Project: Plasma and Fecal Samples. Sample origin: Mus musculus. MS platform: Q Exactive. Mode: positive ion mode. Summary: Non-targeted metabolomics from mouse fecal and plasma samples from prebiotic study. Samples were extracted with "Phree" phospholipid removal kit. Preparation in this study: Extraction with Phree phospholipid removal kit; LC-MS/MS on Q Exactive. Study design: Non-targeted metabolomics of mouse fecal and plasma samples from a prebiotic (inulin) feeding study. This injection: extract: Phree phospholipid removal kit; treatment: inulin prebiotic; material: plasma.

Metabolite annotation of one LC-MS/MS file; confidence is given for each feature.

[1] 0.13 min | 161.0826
- dominant: 93.0454 [C5H5N2+], 120.0561 [C6H6N3+], 161.0824 [C8H9N4+ precursor]
- intermediate: 95.0610 [C5H7N2+], 96.0450, 119.0608 [C7H7N2+], 121.0639 [C6H7N3+•], 134.0715 [C7H8N3+]
- minor: 79.0298 [C4H3N2+], 92.0501 [C6H6N+], 107.0609 [C6H7N2+], 108.0561 [C5H6N3+], 111.0557, 136.0506
Call: Ion formula C8H9N4+; adduct and structure open. Estimated probability 1.00.

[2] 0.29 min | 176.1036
- dominant: 113.0714 [C5H9N2O+], 159.0766 [C6H11N2O3+]
- intermediate: 114.0554 [C5H8NO2+], 115.0870 [C5H11N2O+], 116.0710 [C5H10NO2+ (piece *CCCC(N)C(=O)O)]
- minor: 84.9603, 86.0607 [C4H8NO+], 97.0766 [C5H9N2+], 102.0554, 130.0504, 130.0653, 134.0190, 141.0659 [C6H9N2O2+], 176.1042 [C6H14N3O3+ precursor]
Call: Neutral formula C6H13N3O3 ([M+H]+); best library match Citrulline, SMILES NC(=O)NCCCC(N)C(=O)O. (Carboxylic acids and derivatives)

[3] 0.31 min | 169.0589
- dominant: 151.0480 [C5H8N2NaO2+]
- intermediate: 128.0196, 152.0320 [C5H7NNaO3+], 169.0595 [C5H10N2NaO3+ precursor]
- minor: 81.0706, 84.9604, 95.0862, 109.0290, 109.0653, 123.0808, 124.0372 [C4H7NNaO2+], 141.0414, 141.0548, 146.0298
Call: Best structure, with high confidence: Glutamine, NC(=O)CCC(N)C(=O)O (C5H10N2O3, [M+Na]+). Estimated probability 0.91.
Ranked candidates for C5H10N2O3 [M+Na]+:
  Glutamine, NC(=O)CCC(N)C(=O)O 0.91
  not listed 0.09

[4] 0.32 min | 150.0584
- dominant: 104.0534 [C4H10NS+], 133.0320 [C5H9O2S+]
- intermediate: 102.0555 [C4H8NO2+], 150.0579 [C5H12NO2S+ precursor]
- minor: 76.0024, 84.0450, 85.0290, 86.0607 [C4H8NO+], 87.0269 [C4H7S+], 90.9040, 105.0376, 120.0036, 122.0075, 122.0603
Call: Best structure, with high confidence: Methionine, CSCCC(N)C(=O)O (C5H11NO2S, [M+H]+). Class: Carboxylic acids and derivatives. Estimated probability 0.90.
Ranked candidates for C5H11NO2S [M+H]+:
  Methionine, CSCCC(N)C(=O)O 0.90
  not listed 0.10

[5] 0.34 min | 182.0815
- dominant: 136.0759 [C8H10NO+]
- intermediate: 119.0495 [C8H7O+], 123.0444 [C7H7O2+], 147.0442 [C9H7O2+], 165.0548 [C9H9O3+]
- minor: 91.0548 [C7H7+], 95.0498 [C6H7O+], 130.0338, 139.0392, 154.0862, 164.0700, 166.0262, 175.0315, 182.0808 [C9H12NO3+ precursor]
Call: Putatively Tyrosine (C9H11NO3, [M+H]+): NC(Cc1ccc(O)cc1)C(=O)O

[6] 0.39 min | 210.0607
- dominant: 129.0186 [C5H5O4+], 157.0134 [C6H5O5+]
- intermediate: 139.0028, 147.0291 [C5H7O5+], 175.0240 [C6H7O6+]
- minor: 84.9606, 111.0080 [C5H3O3+], 150.0554, 154.9422, 164.1070, 169.0357, 172.9528, 192.1015, 193.0340 [C6H9O7+]
Call: C6H8O7, seen as [M+NH4]+. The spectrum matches Citric acid, O=C(O)CC(O)(CC(=O)O)C(=O)O (MSI level 2). A positional isomer or stereoisomer could give the same spectrum. (Organic acids and derivatives / Carboxylic acids and derivatives)

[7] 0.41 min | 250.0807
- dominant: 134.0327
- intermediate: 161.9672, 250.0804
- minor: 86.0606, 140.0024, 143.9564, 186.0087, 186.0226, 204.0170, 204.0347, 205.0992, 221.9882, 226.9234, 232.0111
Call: No annotation.

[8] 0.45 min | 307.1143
- dominant: 132.0659 [C5H10NO3+], 160.0607 [C6H10NO4+], 174.0764 [C7H12NO4+]
- intermediate: 86.0608 [C4H8NO+], 88.0400 [C3H6NO2+], 102.0555 [C4H8NO2+], 114.0554 [C5H8NO2+], 128.0710 [C6H10NO2+], 146.0814 [C6H12NO3+], 307.1142 [C11H19N2O8+ precursor]
- minor: 100.0763, 104.0710, 116.0712, 261.1085 [C10H17N2O6+]
Call: C11H19N2O8+; most likely C11H18N2O8 as [M+H]+. No structure assigned. Class: Carboxylic acids and derivatives. Estimated probability 1.00.
Ranked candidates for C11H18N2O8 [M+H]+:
  CC(C(=O)O)N(CCN(CC(=O)O)CC(=O)O)CC(=O)O 0.14
  COC(=O)CN(CCN(CC(=O)O)CC(=O)O)CC(=O)O (in silico) 0.04
  CC(CN(CC(=O)O)CC(=O)O)N(CC(=O)O)CC(=O)O 0.03
  not listed 0.79

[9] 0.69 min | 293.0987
- dominant: 132.0658 [C5H10NO3+], 160.0607 [C6H10NO4+ (piece *CCN(CC(=O)O)CC(=O)O)]
- intermediate: 293.0995 [C10H17N2O8+ precursor]
- minor: 86.0607 [C4H8NO+], 88.0400 [C3H6NO2+], 90.9774, 95.0863, 102.0554 [C4H8NO2+], 104.0709 [C4H10NO2+], 114.0554 [C5H8NO2+], 247.0926 [C9H15N2O6+], 275.2002
Call: EDTA, C10H16N2O8, [M+H]+, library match (level 2). SMILES O=C(O)CN(CCN(CC(=O)O)CC(=O)O)CC(=O)O Stereochemistry is not determined.

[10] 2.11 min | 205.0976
- dominant: 146.0601 [C9H8NO+], 188.0707 [C11H10NO2+]
- intermediate: 144.0809 [C10H10N+]
- minor: 118.0654 [C8H8N+], 130.0653 [C9H8N+], 132.0809 [C9H10N+], 142.0651 [C10H8N+], 143.0730, 159.0918 [C10H11N2+], 170.0601 [C11H8NO+], 205.0975 [C11H13N2O2+ precursor]
Call: Putatively Tryptophan (C11H12N2O2, [M+H]+): NC(Cc1c[nH]c2ccccc12)C(=O)O The spectrum does not separate it from O=C(O)CNCc1c[nH]c2ccccc12. Belongs to Indoles and derivatives.

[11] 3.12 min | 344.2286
- dominant: 89.0603 [C4H9O2+ (piece *CCOCCO)], 133.0862 [C6H13O3+ (piece *CCOCCOCCO)]
- intermediate: 177.1121 [C8H17O4+ (piece *CCOCCOCCOCCO)], 327.2016 [C14H31O8+]
- minor: 87.0446, 131.0706, 221.1387, 239.1492, 283.1758, 311.0125, 311.0474
Call: Best structure, with high confidence: heptaethylene glycol, OCCOCCOCCOCCOCCOCCOCCO (C14H30O8, [M+NH4]+). Class: Organooxygen compounds. Estimated probability 0.96.
Ranked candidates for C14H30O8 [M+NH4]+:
  heptaethylene glycol, OCCOCCOCCOCCOCCOCCOCCO 0.96
  not listed 0.04

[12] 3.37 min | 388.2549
- dominant: 89.0604 [C4H9O2+ (piece *CCOCCO)], 133.0862 [C6H13O3+ (piece *CCOCCOCCO)]
- intermediate: 177.1124 [C8H17O4+ (piece *CCOCCOCCOCCO)], 371.2281 [C16H35O9+]
- minor: 87.0447 [C4H7O2+], 107.0708, 131.0702, 221.1389, 239.1496, 283.1746, 327.2021, 388.2522 [C16H38NO9+ precursor]
Call: Best structure, with high confidence: Octaethylene glycol, OCCOCCOCCOCCOCCOCCOCCOCCO (C16H34O9, [M+NH4]+). Class: Organooxygen compounds. Estimated probability 0.92.
Ranked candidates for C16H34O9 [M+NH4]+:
  Octaethylene glycol, OCCOCCOCCOCCOCCOCCOCCOCCO 0.92
  not listed 0.08

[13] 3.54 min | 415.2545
- dominant: 89.0604 [C4H9O2+ (piece *CCOCCO)], 133.0862 [C6H13O3+ (piece *CCOCCOCCO)]
- intermediate: 177.1124 [C8H17O4+ (piece *CCOCCOCCOCCO)]
- minor: 87.0446 [C4H7O2+], 90.9773, 96.1120, 122.0927, 131.0706, 220.9349, 311.0189, 311.0506, 325.2510, 382.9405, 415.2559 [C18H39O10+ precursor]
Call: Best structure, with high confidence: Nonaethylene glycol, OCCOCCOCCOCCOCCOCCOCCOCCOCCO (C18H38O10, [M+H]+). Class: Organooxygen compounds. Estimated probability 0.91.
Ranked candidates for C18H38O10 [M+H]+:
  Nonaethylene glycol, OCCOCCOCCOCCOCCOCCOCCOCCOCCO 0.91
  not listed 0.09

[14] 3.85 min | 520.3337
- dominant: 89.0604 [C4H9O2+ (piece *CCOCCO)], 133.0862 [C6H13O3+ (piece *CCOCCOCCO)]
- intermediate: 177.1124 [C8H17O4+ (piece *CCOCCOCCOCCO)], 503.3062 [C22H47O12+]
- minor: 87.0447 [C4H7O2+], 107.0708, 117.0914, 131.0706 [C6H11O3+], 175.0974 [C8H15O4+], 221.1387 [C10H21O5+ (piece *CCOCCOCCOCCOCCO)], 283.1749, 327.2022, 415.2551, 459.2794
Call: [M+NH4]+, C22H46O12, OCCOCCOCCOCCOCCOCCOCCOCCOCCOCCOCCO, undecaethylene glycol [level 2]. (Organic oxygen compounds / Organooxygen compounds)

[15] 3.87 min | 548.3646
- dominant: 89.0604 [C4H9O2+], 133.0862 [C6H13O3+]
- intermediate: 177.1125 [C8H17O4+], 503.3055, 548.3626 [C24H54NO12+ precursor]
- minor: 87.0448 [C4H7O2+], 131.0705 [C6H11O3+], 141.8917, 221.1384 [C10H21O5+], 283.1767, 288.8344, 483.4022, 490.7726
Call: C24H54NO12+; most likely C24H50O12 as [M+NH4]+. No structure assigned. Class: Organooxygen compounds. Estimated probability 0.94.
Ranked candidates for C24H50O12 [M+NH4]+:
  CCOCCOCCOCCOCCOCCOCCOCCOCCOCCOCCOCCO (in silico) 0.13
  not listed 0.87

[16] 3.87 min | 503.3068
- dominant: 89.0604 [C4H9O2+ (piece *CCOCCO)], 133.0862 [C6H13O3+ (piece *CCOCCOCCO)]
- intermediate: 177.1123 [C8H17O4+ (piece *CCOCCOCCOCCO)]
- minor: 87.0446 [C4H7O2+], 107.0706 [C4H11O3+ (piece *OCCOCCO)], 109.0766, 117.0918 [C6H13O2+], 131.0706 [C6H11O3+], 167.8013, 175.0967 [C8H15O4+], 239.1521, 311.0555, 503.3129 [C22H47O12+ precursor]
Call: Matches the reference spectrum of undecaethylene glycol. Formula C22H46O12, ion [M+H]+, structure OCCOCCOCCOCCOCCOCCOCCOCCOCCOCCOCCO. A positional isomer or stereoisomer could give the same spectrum. Compound class: Organic oxygen compounds / Organooxygen compounds. Possibly an in-source product of 15.

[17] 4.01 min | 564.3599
- dominant: 89.0603 [C4H9O2+ (piece *CCOCCO)], 133.0862 [C6H13O3+ (piece *CCOCCOCCO)]
- intermediate: 87.0447 [C4H7O2+], 177.1123 [C8H17O4+ (piece *CCOCCOCCOCCO)]
- minor: 107.0708, 117.0913 [C6H13O2+], 131.0705 [C6H11O3+], 175.0966 [C8H15O4+], 221.1385 [C10H21O5+ (piece *CCOCCOCCOCCOCCO)], 283.1753, 503.3065 [C22H47O12+ (piece *OCCOCCOCCOCCOCCOCCOCCOCCOCCOCCOCCO)], 547.3331 [C24H51O13+], 564.3610 [C24H54NO13+ precursor]
Call: C24H50O13, seen as [M+NH4]+. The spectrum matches dodecaethylene glycol, OCCOCCOCCOCCOCCOCCOCCOCCOCCOCCOCCOCCO (MSI level 2).

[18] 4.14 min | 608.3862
- dominant: 89.0604 [C4H9O2+], 133.0862 [C6H13O3+]
- intermediate: 87.0447 [C4H7O2+], 177.1124 [C8H17O4+]
- minor: 117.0916 [C6H13O2+], 131.0704, 175.0966, 200.9526, 221.1379, 283.1749, 311.0246, 591.3594, 608.3825 [C26H58NO14+ precursor]
Call: [M+NH4]+ of C26H54O14. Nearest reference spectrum HO-PEG13-OH, OCCOCCOCCOCCOCCOCCOCCOCCOCCOCCOCCOCCOCCO; the fit is partial, so an isomer is as likely.

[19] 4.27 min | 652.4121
- dominant: 89.0603 [C4H9O2+], 133.0862 [C6H13O3+]
- intermediate: 87.0447 [C4H7O2+], 177.1124 [C8H17O4+]
- minor: 107.0708, 117.0917 [C6H13O2+], 131.0705 [C6H11O3+], 175.0964 [C8H15O4+], 219.1233, 221.1388 [C10H21O5+], 283.1754, 635.3835, 652.4064 [C28H62NO15+ precursor]
Call: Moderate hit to HO-PEG14-OH, OCCOCCOCCOCCOCCOCCOCCOCCOCCOCCOCCOCCOCCOCCO; C28H58O15 as [M+NH4]+. The formula is firmer than the structure.

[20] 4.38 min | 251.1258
- dominant: 251.1255 [C12H20NaO4+ precursor]
- intermediate: 163.1100 [C9H16NaO+], 204.9581
- minor: 84.9604, 92.9900, 95.0249, 163.8564, 204.9399, 205.1208 [C11H18NaO2+], 222.9414, 232.9295, 233.1148 [C12H18NaO3+]
Call: C12H20NaO4+; most likely C12H20O4 as [M+Na]+. No structure assigned. Estimated probability 0.91.

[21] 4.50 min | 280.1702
- dominant: 231.1171 [C18H15+], 262.1593 [C19H20N+]
- intermediate: 191.0857 [C15H11+], 205.1015 [C16H13+], 215.0858, 216.0935 [C17H12+•]
- minor: 84.0810 [C5H10N+], 115.0548 [C9H7+], 153.0701 [C12H9+], 203.0856 [C16H11+], 219.1175 [C17H15+], 220.0611, 229.1014, 280.1694 [C19H22NO+ precursor]
Call: Putatively E-10-Hydroxynortriptyline (C19H21NO, [M+H]+): CNCCC=C1c2ccccc2CC(O)c2ccccc21

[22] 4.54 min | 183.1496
- dominant: 100.0762 [C5H10NO+], 156.1384 [C9H18NO+]
- intermediate: 113.9640, 131.9744, 183.1493 [C10H19N2O+ precursor]
- minor: 83.0498 [C5H7O+], 84.0815, 85.0653 [C5H9O+], 90.9482, 97.9693, 141.9587, 159.9692
Call: C10H19N2O+; most likely C10H18N2O as [M+H]+. No structure assigned. Estimated probability 0.95.

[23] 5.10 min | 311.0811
- dominant: 156.0115 [C6H6NO2S+ (piece *S(=O)(=O)c1ccc(N)cc1)], 156.0769 [C6H10N3O2+ (piece *Nc1cc(OC)nc(OC)n1)], 311.0810 [C12H15N4O4S+ precursor]
- intermediate: 92.0501 [C6H6N+ (piece *c1ccc(N)cc1)], 108.0449 [C6H6NO+], 218.0233 [C6H8N3O4S+ (piece *S(=O)(=O)Nc1cc(OC)nc(OC)n1)], 245.1035 [C12H13N4O2+]
- minor: 127.0504 [C5H7N2O2+], 154.0614 [C6H8N3O2+ (piece *Nc1cc(OC)nc(OC)n1)], 155.0691, 173.0585, 220.1204, 230.0801, 248.1149
Call: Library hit: Sulfadimethoxine; C12H14N4O4S; [M+H]+; COc1cc(NS(=O)(=O)c2ccc(N)cc2)nc(OC)n1.

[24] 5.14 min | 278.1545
- dominant: 229.1014 [C18H13+], 247.1118 [C18H15O+], 278.1541 [C19H20NO+ precursor]
- intermediate: 91.0549 [C7H7+], 178.0780 [C14H10+•], 191.0854 [C15H11+], 203.0858 [C16H11+], 219.0815 [C16H11O+], 219.1166 [C17H15+], 232.1126 [C17H14N+], 260.1438 [C19H18N+]
- minor: 204.0933, 228.0940, 232.0883
Call: C19H20NO+; most likely C19H19NO as [M+H]+. No structure assigned. Estimated probability 0.96.
Ranked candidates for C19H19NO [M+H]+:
  CNCCC=C1c2ccccc2C2OC2c2ccccc21 (in silico) 0.10
  CNCCC=C1c2ccccc2CC(=O)c2ccccc21 (in silico) 0.04
  not listed 0.86

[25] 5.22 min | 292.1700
- dominant: 292.1697 [C20H22NO+ precursor]
- intermediate: 84.0814 [C5H10N+], 91.0548 [C7H7+], 219.1169 [C17H15+], 229.1013 [C18H13+], 247.1118 [C18H15O+], 274.1591 [C20H20N+]
- minor: 178.0777 [C14H10+•], 191.0856 [C15H11+], 203.0857 [C16H11+], 204.0936, 219.0831, 228.0934, 232.0879
Call: C20H22NO+; most likely C20H21NO as [M+H]+. No structure assigned. Estimated probability 0.93.
Ranked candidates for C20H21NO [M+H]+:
  CN(C)CCC=C1c2ccccc2C2OC2c2ccccc21 0.24
  CN(C)CCC=C1c2ccccc2CC(=O)c2ccccc21 (in silico) 0.14
  not listed 0.62

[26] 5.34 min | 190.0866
- dominant: 130.0654 [C9H8N+]
- intermediate: 172.0759 [C11H10NO+], 190.0863 [C11H12NO2+ precursor]
Call: C11H12NO2+; most likely C11H11NO2 as [M+H]+. No structure assigned. Estimated probability 0.99.
Ranked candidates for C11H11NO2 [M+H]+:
  Indole-3-propionic acid, O=C(O)CCc1c[nH]c2ccccc12 0.30
  2-(1,2-dihydroquinolin-2-yl)acetic acid, O=C(O)CC1C=Cc2ccccc2N1 0.03
  not listed 0.67

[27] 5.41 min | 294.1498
- dominant: 191.0858 [C15H11+], 294.1487 [C19H20NO2+ precursor]
- intermediate: 205.1017 [C16H13+], 233.0962 [C17H13O+], 249.1276 [C18H17O+], 263.1070 [C18H15O2+], 276.1384 [C19H18NO+]
- minor: 84.0815 [C5H10N+], 91.0547 [C7H7+], 105.0707 [C8H9+], 107.0497 [C7H7O+], 207.0808 [C15H11O+], 245.0959 [C18H13O+], 251.1075 [C17H15O2+]
Call: Formula C19H19NO2 ([M+H]+), rings plus double bonds: 11. No structure assigned.

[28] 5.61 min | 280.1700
- dominant: 219.1170 [C17H15+], 262.1591 [C19H20N+]
- intermediate: 216.0934 [C17H12+•], 231.1170 [C18H15+]
- minor: 90.9773, 91.0547, 101.0602, 191.0854, 203.0853, 204.0937, 215.0858, 220.0604, 229.1009
Call: C19H22NO+; most likely C19H21NO as [M+H]+. No structure assigned. Estimated probability 0.98.
Ranked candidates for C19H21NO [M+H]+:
  E-10-Hydroxynortriptyline, CNCCC=C1c2ccccc2CC(O)c2ccccc21 0.39
  CNCC(CO)=C1c2ccccc2CCc2ccccc21 0.03
  not listed 0.58

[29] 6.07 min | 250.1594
- dominant: 91.0548 [C7H7+], 105.0704 [C8H9+], 233.1326 [C18H17+]
- intermediate: 117.0703 [C9H9+], 155.0856 [C12H11+], 191.0857 [C15H11+], 218.1093 [C17H14+•], 250.1592 [C18H20N+ precursor]
- minor: 129.0701, 141.0704, 178.0779, 179.0854 [C14H11+], 204.0930, 205.1013 [C16H13+]
Call: Ion formula C18H20N+; adduct and structure open. Estimated probability 1.00.

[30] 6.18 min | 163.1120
- dominant: 107.0496 [C7H7O+], 135.0807 [C9H11O+]
- intermediate: 105.0340 [C7H5O+], 163.1118 [C11H15O+ precursor]
- minor: 95.0497, 103.0547, 105.0703, 131.0494, 139.9825, 140.0301
Call: Ion formula C11H15O+; adduct and structure open. Estimated probability 1.00.

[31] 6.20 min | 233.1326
- dominant: 233.1327 [C18H17+ precursor]
- intermediate: 91.0548 [C7H7+], 105.0704 [C8H9+], 117.0703 [C9H9+], 191.0857 [C15H11+], 205.1014 [C16H13+], 218.1093 [C17H14+•]
- minor: 129.0701 [C10H9+], 141.0700, 155.0857 [C12H11+], 178.0779, 203.0856 [C16H11+], 204.0936 [C16H12+•], 215.0890
Call: Ion formula C18H17+; adduct and structure open. Estimated probability 1.00.

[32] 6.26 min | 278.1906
- dominant: 278.1904 [C20H24N+ precursor]
- intermediate: 91.0548 [C7H7+ benzyl/tropylium], 105.0704 [C8H9+], 117.0702 [C9H9+], 191.0856 [C15H11+], 233.1326 [C18H17+]
- minor: 84.0814 [C5H10N+], 129.0701 [C10H9+], 155.0856 [C12H11+], 178.0778, 179.0857 [C14H11+], 204.0934, 205.1013 [C16H13+ (piece *C=C1c2ccccc2CCc2ccccc21)], 218.1092 [C17H14+•]
Call: [M+H]+, C20H23N, CN(C)CCC=C1c2ccccc2CCc2ccccc21, Amitriptyline [level 2] Isomers are not excluded. Class: Dibenzocycloheptenes.

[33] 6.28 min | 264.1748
- dominant: 91.0549 [C7H7+ benzyl/tropylium], 105.0704 [C8H9+], 233.1328 [C18H17+], 264.1750 [C19H22N+ precursor]
- intermediate: 117.0703 [C9H9+], 155.0858 [C12H11+], 191.0858 [C15H11+], 205.1016 [C16H13+ (piece *C=C1c2ccccc2CCc2ccccc21)], 218.1094 [C17H14+•]
- minor: 129.0704 [C10H9+], 178.0779, 179.0858 [C14H11+], 203.0851, 204.0937
Call: [M+H]+, C19H21N, CNCCC=C1c2ccccc2CCc2ccccc21, Nortriptyline [level 2] Stereochemistry is not determined.
